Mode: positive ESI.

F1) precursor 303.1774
271.1509	16	C10H19N6O3+ loss of CH4O
196.1010	8
195.0986	100
166.0905	6
165.0881	85
ID: Ion formula C11H23N6O4+; adduct and structure open. It comes off at 300 s.

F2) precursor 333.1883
301.1619	17	C11H21N6O4+ loss of CH4O
239.1254	10	C9H15N6O2+ loss of C3H10O3
226.1120	5
225.1090	62
195.0980	4	C6H15N2O5+
177.0882	12
165.0884	7	C6H9N6+
164.0745	7
163.0725	100	C6H7N6+
ID: C12H25N6O5+; most likely C12H24N6O5 as [M+H]+. No structure assigned. It comes off at 324 s.
Ranked candidates for C12H24N6O5 [M+H]+: COCN(COC)c1nc(NCO)nc(N(COC)COC)n1 47%; COCNc1nc(N(CO)COC)nc(N(COC)COC)n1 30%; something else 23%

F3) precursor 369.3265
369.3266	100	C25H41N2+ (precursor)
192.1747	22	C13H22N+
190.1578	4	C13H20N+
178.1593	8	C12H20N+
121.1011	5
ID: C25H41N2+; most likely C25H40N2 as [M+H]+. No structure assigned. It comes off at 398 s.
Ranked candidates for C25H40N2 [M+H]+: Haliclonadiamine, C1=CC2C(CC3CCCCC32)NCCCNC2CC3CCCCC3C2C=C1 7%; 1,4-bis(2-adamantyl)-1,4-diazepane, C1CN(C2C3CC4CC(C3)CC2C4)CCN(C2C3CC4CC(C3)CC2C4)C1 5%; 1,3-bis(1-tricyclo[5.3.1.03,9]undecanyl)imidazolidine, C1CC2CC3CC(N4CCN(C56CC7CCCC(C5)C(C7)C6)C4)(C2)CC3C1 5%; something else 83%

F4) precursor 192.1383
192.1383	100	C12H18NO+ (precursor)
120.0525	7
119.0491	83	C8H7O+ loss of C4H11N
100.0758	4	C5H10NO+ loss of C7H8
92.0578	4
91.0543	49	C7H7+
ID: Ion formula C12H18NO+; adduct and structure open. Class: Benzene and substituted derivatives. It comes off at 425 s.

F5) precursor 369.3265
369.3264	100	C25H41N2+ (precursor)
192.1749	18	C13H22N+
178.1586	8	C12H20N+
121.1008	6
ID: C25H41N2+; most likely C25H40N2 as [M+H]+. No structure assigned. It comes off at 430 s.
Ranked candidates for C25H40N2 [M+H]+: Haliclonadiamine, C1=CC2C(CC3CCCCC32)NCCCNC2CC3CCCCC3C2C=C1 7%; 1,4-bis(2-adamantyl)-1,4-diazepane, C1CN(C2C3CC4CC(C3)CC2C4)CCN(C2C3CC4CC(C3)CC2C4)C1 5%; 1,3-bis(1-tricyclo[5.3.1.03,9]undecanyl)imidazolidine, C1CC2CC3CC(N4CCN(C56CC7CCCC(C5)C(C7)C6)C4)(C2)CC3C1 5%; something else 83%

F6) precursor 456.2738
456.2746	32
342.2144	22
341.2109	100	C22H29O3+
304.1189	7	C16H18NO5+
259.1328	8	C16H19O3+
203.0700	13	C12H11O3+
191.1788	10
189.0544	24	C11H9O3+
116.0704	7	C5H10NO2+
95.0854	8	C7H11+
ID: Ion formula C27H38NO5+; adduct and structure open. It comes off at 480 s.

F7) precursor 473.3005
473.3012	59	C27H41N2O5+ (precursor)
346.2378	14	C21H32NO3+
281.1130	96	C13H17N2O5+
237.1232	38	C12H17N2O3+
220.0966	72	C12H14NO3+
191.1792	59
154.0495	20	C7H8NO3+
128.0703	65	C6H10NO2+
95.0854	16	C7H11+
84.0806	100	C5H10N+
ID: Ion formula probably C27H41N2O5+. It comes off at 495 s.

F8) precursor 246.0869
246.0873	100	C12H12N3O3+ (precursor)
218.0918	4	C11H12N3O2+ loss of CO
166.0499	7	C8H8NO3+ loss of C4H4N2
152.0341	4	C7H6NO3+ loss of C5H6N2
124.0389	6	C6H6NO2+
110.0712	38	C5H8N3+
109.0633	18
95.0604	55	C5H7N2+
93.0449	4	C5H5N2+
81.0448	6	C4H5N2+
ID: Ion formula C12H12N3O3+; adduct and structure open. It comes off at 502 s.

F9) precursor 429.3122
342.2142	22
341.2110	100	C22H29O3+ loss of C4H12N2
259.1329	8	C16H19O3+
239.0845	7
237.1234	19	C12H17N2O3+
203.0701	10	C12H11O3+
191.1790	8
189.0542	27	C11H9O3+
163.0493	6	C8H7N2O2+
95.0855	12	C7H11+
ID: C26H41N2O3+; most likely C26H40N2O3 as [M+H]+. No structure assigned. It comes off at 523 s.

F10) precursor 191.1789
191.1791	100
149.1323	13	C11H17+ loss of C3H6
135.1167	27
121.1007	21
109.1010	15	C8H13+ loss of C6H10
107.0856	15	C8H11+ loss of C6H12
105.0695	6	C8H9+ loss of C6H14
95.0853	15	C7H11+ loss of C7H12
93.0695	16	C7H9+ loss of C7H14
91.0534	10	C7H7+
ID: Ion formula C14H23+; adduct and structure open. It comes off at 531 s.

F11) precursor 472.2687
472.2691	100	C27H38NO6+ (precursor)
454.2592	10	C27H36NO5+ loss of H2O
339.1949	13	C22H27O3+
280.0815	12	C13H14NO6+
191.1790	36
189.1632	14	C14H21+
135.1168	9
116.0702	97	C5H10NO2+
95.0853	18	C7H11+
70.0649	15	C4H8N+
ID: C27H38NO6+; most likely C27H37NO6 as [M+H]+. No structure assigned. It comes off at 532 s.

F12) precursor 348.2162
348.2171	12	C20H30NO4+ (precursor)
192.1826	16
191.1790	100
149.1322	8	C11H17+
135.1164	14
121.1006	7
119.0853	8	C9H11+
109.1010	8	C8H13+
107.0851	5	C8H11+
95.0852	7	C7H11+
ID: Ion formula C20H30NO4+; adduct and structure open. It comes off at 551 s.

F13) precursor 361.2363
361.2367	100	C22H33O4+ (precursor)
343.2263	16	C22H31O3+ loss of H2O
215.1789	8	C16H23+
153.0542	34	C8H9O3+
145.1007	6	C11H13+
121.1009	7
119.0853	7	C9H11+
109.1009	6	C8H13+
107.0853	10	C8H11+
95.0854	7	C7H11+
ID: C22H33O4+; most likely C22H32O4 as [M+H]+. No structure assigned. It comes off at 556 s.

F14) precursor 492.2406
492.2410	27	C26H38NO6S+ (precursor)
302.0680	26
301.0560	15
300.0532	100	C12H14NO6S+
236.0546	49	C11H10NO5+
192.1823	13
192.0646	64	C10H10NO3+
191.1788	88
190.0493	29	C10H8NO3+
135.1163	14
ID: C26H38NO6S+; most likely C26H37NO6S as [M+H]+. No structure assigned. Class: Prenol lipids. It comes off at 563 s.
Ranked candidates for C26H37NO6S [M+H]+: CC1=CCCC2C1(C)CCC(C)C2(C)CC1=C(O)C(=O)C=C(NC(CC[S+](C)[O-])C(=O)O)C1=O (in silico) 16%; something else 84%

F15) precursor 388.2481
357.2250	25
356.2218	100	C22H30NO3+ loss of CH4O
218.0808	14	C12H12NO3+
195.0759	9
165.0654	21
163.0501	4
109.1009	6	C8H13+
95.0853	10	C7H11+
ID: C23H34NO4+; most likely C23H33NO4 as [M+H]+. No structure assigned. It comes off at 570 s.

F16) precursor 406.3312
406.3315	100	C25H44NO3+ (precursor)
216.1594	14	C11H22NO3+
191.1793	7
156.1376	14	C9H18NO+
135.1165	10
121.1005	9
109.1009	10	C8H13+
107.0846	5	C8H11+
95.0851	33	C7H11+
93.0696	5	C7H9+
ID: Ion formula C25H44NO3+; adduct and structure open. It comes off at 571 s.

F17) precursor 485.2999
485.3005	100	C28H41N2O5+ (precursor)
467.2905	27	C28H39N2O4+ loss of H2O
297.0708	16
293.1130	27	C14H17N2O5+
276.1077	17
275.1020	42	C14H15N2O4+
230.0806	13	C13H12NO3+
191.1791	28
168.0653	18	C8H10NO3+
151.0386	27	C8H7O3+
ID: C28H41N2O5+; most likely C28H40N2O5 as [M+H]+. No structure assigned. It comes off at 577 s.

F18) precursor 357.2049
357.2055	51	C22H29O4+ (precursor)
339.1949	32	C22H27O3+ loss of H2O
189.1631	68	C14H21+
177.0542	23	C10H9O3+
169.0488	100	C8H9O4+
167.0333	20	C8H7O4+
161.1319	50	C12H17+
133.1006	29	C10H13+
119.0850	49	C9H11+
95.0852	24
ID: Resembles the [M+H]+ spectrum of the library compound (COC1=CC(=O)C2=C(CC3(C)C(C)CCC4C(C)(C)CCCC43O2)C1=O, m/z 359.2217); the precursor differs by -H2. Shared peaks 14, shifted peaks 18. Formula C22H28O4, [M+H]+. Probably two fewer hydrogens (one more ring or double bond); the site is not known. The scaffold is a hypothesis. It comes off at 608 s.

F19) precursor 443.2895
443.2899	100	C26H39N2O4+ (precursor)
253.1176	19	C12H17N2O4+
251.1022	43	C12H15N2O4+
207.1121	25	C11H15N2O2+
205.0962	9	C11H13N2O2+
191.1792	12
152.0574	15
135.1163	11
109.1010	10	C8H13+
95.0850	25	C7H11+
ID: C26H39N2O4+; most likely C26H38N2O4 as [M+H]+. No structure assigned. It comes off at 608 s.

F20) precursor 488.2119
488.2114	6	C26H35ClN3O2S+ (precursor)
191.1781	4
156.0658	8
155.0629	100
123.1162	5
120.0801	33
86.0053	18	C3H4NS+
70.0648	20	C4H8N+
ID: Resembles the [M+H]+ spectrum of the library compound (C#CCCCC(=CCl)CCC(C)C(=O)N=C(C(=O)N1CCCC1c1nccs1)C(C)C, m/z 462.1977); the precursor differs by +C2H2. (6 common, 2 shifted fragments) Ion C26H35ClN3O2S+, neutral C26H34ClN3O2S. The scaffold is a hypothesis. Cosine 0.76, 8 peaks. It comes off at 628 s.

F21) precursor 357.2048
357.2054	41	C22H29O4+ (precursor)
339.1954	26	C22H27O3+ loss of H2O
189.1633	63	C14H21+
169.0489	100	C8H9O4+
167.0334	21	C8H7O4+
163.1473	22	C12H19+
161.1322	42	C12H17+
133.1007	31	C10H13+
119.0850	50	C9H11+
95.0851	24
ID: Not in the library, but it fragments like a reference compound (COC1=CC(=O)C2=C(CC3(C)C(C)CCC4C(C)(C)CCCC43O2)C1=O) offset by -2.0157 = -H2. 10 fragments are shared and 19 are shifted. Ion C22H29O4+, neutral C22H28O4. The scaffold is a hypothesis. It comes off at 640 s.

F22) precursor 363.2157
345.2052	4	C21H29O4+ loss of H2O
327.1953	5	C21H27O3+ loss of 2 H2O
192.1824	17
191.1787	100
149.1319	5	C11H17+
135.1157	10
121.1008	7
109.1009	6	C8H13+
95.0854	6	C7H11+
ID: C21H31O5+; most likely C21H30O5 as [M+H]+. No structure assigned. It comes off at 678 s.

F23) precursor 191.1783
191.1786	100
149.1324	13	C11H17+ loss of C3H6
135.1161	26
121.1006	24
109.1005	17	C8H13+ loss of C6H10
107.0848	19	C8H11+ loss of C6H12
105.0695	8	C8H9+ loss of C6H14
95.0851	17	C7H11+ loss of C7H12
93.0695	21	C7H9+ loss of C7H14
91.0542	10	C7H7+
ID: Ion formula C14H23+; adduct and structure open. It comes off at 681 s.

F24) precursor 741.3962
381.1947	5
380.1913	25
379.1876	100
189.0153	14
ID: Not annotated. It comes off at 683 s.

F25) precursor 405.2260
374.2044	24
373.2008	100	C22H29O5+ loss of CH4O
372.2171	20
341.1748	34	C21H25O4+ loss of C2H8O2
189.1632	40	C14H21+
154.0676	38
151.0022	26
121.1007	14
119.0850	34	C9H11+
95.0849	23	C7H11+
ID: C23H33O6+; most likely C23H32O6 as [M+H]+. No structure assigned. It comes off at 687 s.

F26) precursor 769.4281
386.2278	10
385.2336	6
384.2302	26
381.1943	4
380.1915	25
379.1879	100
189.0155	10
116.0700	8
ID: Unknown. It comes off at 695 s.

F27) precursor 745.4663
379.1881	5	C24H27O4+
375.2436	5
374.2407	23
373.2375	100	C23H33O4+
341.2118	6	C22H29O3+
191.1793	16
181.0492	7	C9H9O4+
ID: Ion formula C46H65O8+; adduct and structure open. It comes off at 697 s.

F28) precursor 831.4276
831.4296	7	C46H64NaO12+ (precursor)
428.2120	24
427.2084	100
238.0394	7
237.0362	68	C9H10NaO6+
ID: Ion formula C46H64NaO12+; adduct and structure open. It comes off at 700 s.

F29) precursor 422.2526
405.2267	16	C23H33O6+ loss of NH3
374.2038	22
373.2001	100	C22H29O5+ loss of CH7NO
327.1647	10
189.1632	21	C14H21+
161.1319	19	C12H17+
151.0023	13
119.0848	18	C9H11+
99.0434	29	C5H7O2+
95.0849	11	C7H11+
ID: C23H36NO6+; most likely C23H32O6 as [M+NH4]+. No structure assigned. It comes off at 700 s.

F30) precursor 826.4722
428.2119	20
427.2090	100	C25H31O6+
422.2528	57	C23H36NO6+
406.2302	24
405.2267	95	C23H33O6+
374.2038	24
373.2003	97	C22H29O5+
341.1740	30	C21H25O4+
237.0359	73
189.1630	33	C14H21+
ID: Ion formula C46H68NO12+; adduct and structure open. This ion alone may not settle the call. It comes off at 701 s.

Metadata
Organism: Dactylospongia (sponge)
Preparation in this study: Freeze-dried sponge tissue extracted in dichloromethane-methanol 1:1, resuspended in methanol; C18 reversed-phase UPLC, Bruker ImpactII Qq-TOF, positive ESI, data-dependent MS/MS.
Material: frozen sponge tissue
Extract: dichloromethane-methanol (1:1)
Method: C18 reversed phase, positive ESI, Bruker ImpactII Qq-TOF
Setting: Solomon Islands
Data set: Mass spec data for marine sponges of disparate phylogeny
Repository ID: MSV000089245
